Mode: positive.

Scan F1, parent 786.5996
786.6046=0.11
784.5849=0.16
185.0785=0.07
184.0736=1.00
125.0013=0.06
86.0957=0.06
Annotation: Fragments are those of a phosphatidylcholine. Mass fits PC 36:2, C44H84NO8P, as [M+H]+. RT = 520 s

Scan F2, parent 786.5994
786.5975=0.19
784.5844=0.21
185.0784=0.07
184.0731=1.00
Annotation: PC 36:2, C44H84NO8P, [M+H]+; phosphatidylcholine by its class-specific fragments. RT = 521 s

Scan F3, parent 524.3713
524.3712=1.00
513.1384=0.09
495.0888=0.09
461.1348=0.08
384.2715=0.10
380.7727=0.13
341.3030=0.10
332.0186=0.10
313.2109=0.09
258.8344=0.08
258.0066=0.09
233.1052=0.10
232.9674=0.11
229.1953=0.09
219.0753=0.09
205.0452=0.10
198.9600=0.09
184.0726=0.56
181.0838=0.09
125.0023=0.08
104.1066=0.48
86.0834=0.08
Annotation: LPC 18:0, C26H54NO7P, [M+H]+; lysophosphatidylcholine by its class-specific fragments. Branching and the place of the chain on the backbone are not determined. RT = 521 s

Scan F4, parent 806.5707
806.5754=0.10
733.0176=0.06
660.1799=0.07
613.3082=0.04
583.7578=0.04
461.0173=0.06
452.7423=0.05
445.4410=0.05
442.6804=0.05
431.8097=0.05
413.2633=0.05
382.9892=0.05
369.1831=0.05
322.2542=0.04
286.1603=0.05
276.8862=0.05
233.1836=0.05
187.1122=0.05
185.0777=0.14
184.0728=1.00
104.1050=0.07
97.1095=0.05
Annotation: PC 38:6, C46H80NO8P, [M+H]+; phosphatidylcholine by its class-specific fragments. RT = 522 s

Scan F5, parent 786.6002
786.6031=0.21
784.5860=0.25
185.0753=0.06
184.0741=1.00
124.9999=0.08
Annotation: [M+H]+ of PC 36:2, C44H84NO8P (rule-based lipid annotation). Sum composition; the individual chains are not resolved. RT = 522 s

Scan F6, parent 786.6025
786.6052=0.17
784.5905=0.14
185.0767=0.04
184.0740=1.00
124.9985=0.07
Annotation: Lipid: PC 36:2 (C44H84NO8P, [M+H]+). Only the total of carbons and double bonds is known. RT = 523 s

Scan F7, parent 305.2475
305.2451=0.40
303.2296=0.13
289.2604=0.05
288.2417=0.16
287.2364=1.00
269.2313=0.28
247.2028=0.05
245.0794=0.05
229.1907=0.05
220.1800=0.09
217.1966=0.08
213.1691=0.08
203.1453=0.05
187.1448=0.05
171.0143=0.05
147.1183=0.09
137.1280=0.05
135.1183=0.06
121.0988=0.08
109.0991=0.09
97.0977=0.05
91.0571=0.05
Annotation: The ion is C20H33O2+. Confidence 0.99. RT = 524 s.
Candidates for C20H32O2 [M+H]+, with the chance of each: Drostanolone, CC1CC2(C)C(CCC3C4CCC(O)C4(C)CCC32)CC1=O, p=0.30; CC1(O)CCC2(C)C(CCC3C4CCC(=O)C4(C)CCC32)C1, p=0.16; mestanolone, CC12CCC(=O)CC1CCC1C2CCC2(C)C1CCC2(C)O, p=0.09; something else, p=0.45

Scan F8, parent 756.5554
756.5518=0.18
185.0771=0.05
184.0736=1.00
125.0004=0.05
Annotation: PC 34:3, C42H78NO8P, [M+H]+; phosphatidylcholine by its class-specific fragments. Sum composition; the individual chains are not resolved. RT = 530 s

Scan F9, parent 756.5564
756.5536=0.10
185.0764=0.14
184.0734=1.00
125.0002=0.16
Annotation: Fragments are those of a phosphatidylcholine. Mass fits PC 34:3, C42H78NO8P, as [M+H]+. Sum composition; the individual chains are not resolved. RT = 532 s

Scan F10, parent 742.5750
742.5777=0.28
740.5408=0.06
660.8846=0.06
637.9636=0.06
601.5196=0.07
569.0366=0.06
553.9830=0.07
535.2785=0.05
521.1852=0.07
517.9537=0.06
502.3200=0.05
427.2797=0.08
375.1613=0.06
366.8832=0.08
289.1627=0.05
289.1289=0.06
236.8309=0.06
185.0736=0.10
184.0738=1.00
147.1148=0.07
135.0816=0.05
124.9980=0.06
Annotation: Lipid: PC O-34:3 (C42H80NO7P, [M+H]+). RT = 533 s

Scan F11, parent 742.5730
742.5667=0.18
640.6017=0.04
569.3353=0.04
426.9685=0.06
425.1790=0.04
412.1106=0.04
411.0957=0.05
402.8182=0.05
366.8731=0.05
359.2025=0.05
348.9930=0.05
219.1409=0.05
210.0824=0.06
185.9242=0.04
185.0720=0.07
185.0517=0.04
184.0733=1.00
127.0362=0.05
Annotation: Level 3: PC O-34:3 | C42H80NO7P | [M+H]+. Sum composition; the individual chains are not resolved. RT = 535 s

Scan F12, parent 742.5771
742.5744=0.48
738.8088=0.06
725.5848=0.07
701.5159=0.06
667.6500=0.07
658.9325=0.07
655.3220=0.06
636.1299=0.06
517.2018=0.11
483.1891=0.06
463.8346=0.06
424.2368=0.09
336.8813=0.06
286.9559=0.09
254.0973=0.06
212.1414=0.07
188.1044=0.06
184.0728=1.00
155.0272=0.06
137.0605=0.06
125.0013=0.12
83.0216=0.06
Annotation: Level 3: PC O-34:3 | C42H80NO7P | [M+H]+. RT = 535 s

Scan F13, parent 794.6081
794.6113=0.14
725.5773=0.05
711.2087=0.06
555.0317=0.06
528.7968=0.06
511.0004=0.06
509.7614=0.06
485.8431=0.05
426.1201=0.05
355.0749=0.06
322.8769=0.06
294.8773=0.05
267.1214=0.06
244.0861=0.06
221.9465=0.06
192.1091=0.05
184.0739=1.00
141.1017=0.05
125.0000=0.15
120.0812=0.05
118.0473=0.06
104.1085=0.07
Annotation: ether phosphatidylcholine; PC O-38:5; C46H84NO7P; [M+H]+. RT = 536 s

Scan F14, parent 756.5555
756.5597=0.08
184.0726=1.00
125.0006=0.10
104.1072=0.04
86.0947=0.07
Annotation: Fragments are those of a phosphatidylcholine. Mass fits PC 34:3, C42H78NO8P, as [M+H]+. Only the total of carbons and double bonds is known. RT = 537 s

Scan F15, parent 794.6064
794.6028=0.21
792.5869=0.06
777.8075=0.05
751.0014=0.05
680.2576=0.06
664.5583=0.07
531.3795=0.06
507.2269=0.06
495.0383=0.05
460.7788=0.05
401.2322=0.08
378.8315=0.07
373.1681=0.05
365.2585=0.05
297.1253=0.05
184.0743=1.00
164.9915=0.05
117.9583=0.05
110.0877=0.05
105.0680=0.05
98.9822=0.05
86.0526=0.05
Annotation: Level 3: PC O-38:5 | C46H84NO7P | [M+H]+. Sum composition; the individual chains are not resolved. RT = 540 s

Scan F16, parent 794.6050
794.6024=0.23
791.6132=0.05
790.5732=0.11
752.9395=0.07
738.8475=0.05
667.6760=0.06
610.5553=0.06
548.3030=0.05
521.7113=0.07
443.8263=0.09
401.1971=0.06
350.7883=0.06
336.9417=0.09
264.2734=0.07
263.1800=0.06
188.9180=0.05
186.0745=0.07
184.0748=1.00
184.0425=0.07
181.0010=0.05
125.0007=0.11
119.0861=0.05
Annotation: ether phosphatidylcholine; PC O-38:5; C46H84NO7P; [M+H]+. RT = 541 s

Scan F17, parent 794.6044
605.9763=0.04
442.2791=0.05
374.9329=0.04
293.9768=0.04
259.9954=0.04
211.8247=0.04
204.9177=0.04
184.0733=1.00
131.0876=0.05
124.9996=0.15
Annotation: Lipid: PC O-38:5 (C46H84NO7P, [M+H]+). Only the total of carbons and double bonds is known. RT = 542 s

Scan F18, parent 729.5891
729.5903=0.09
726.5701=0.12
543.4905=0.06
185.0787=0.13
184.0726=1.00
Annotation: Level 3: SM 36:2;O2 | C41H81N2O6P | [M+H]+. RT = 543 s

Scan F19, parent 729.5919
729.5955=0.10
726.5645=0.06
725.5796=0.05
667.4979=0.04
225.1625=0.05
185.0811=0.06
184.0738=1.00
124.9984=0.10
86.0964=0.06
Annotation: [M+H]+ of SM 36:2;O2, C41H81N2O6P (rule-based lipid annotation). RT = 545 s

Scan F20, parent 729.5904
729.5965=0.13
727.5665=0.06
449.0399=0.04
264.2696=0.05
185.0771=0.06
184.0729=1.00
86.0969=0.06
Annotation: Lipid: SM 36:2;O2 (C41H81N2O6P, [M+H]+). RT = 546 s

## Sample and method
Instrument: maXis 4G
Study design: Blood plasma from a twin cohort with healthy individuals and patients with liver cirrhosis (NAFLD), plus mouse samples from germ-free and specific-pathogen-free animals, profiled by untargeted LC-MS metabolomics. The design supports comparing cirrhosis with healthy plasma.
Run type: blank
Dataset: Nobel twin study blood plasma
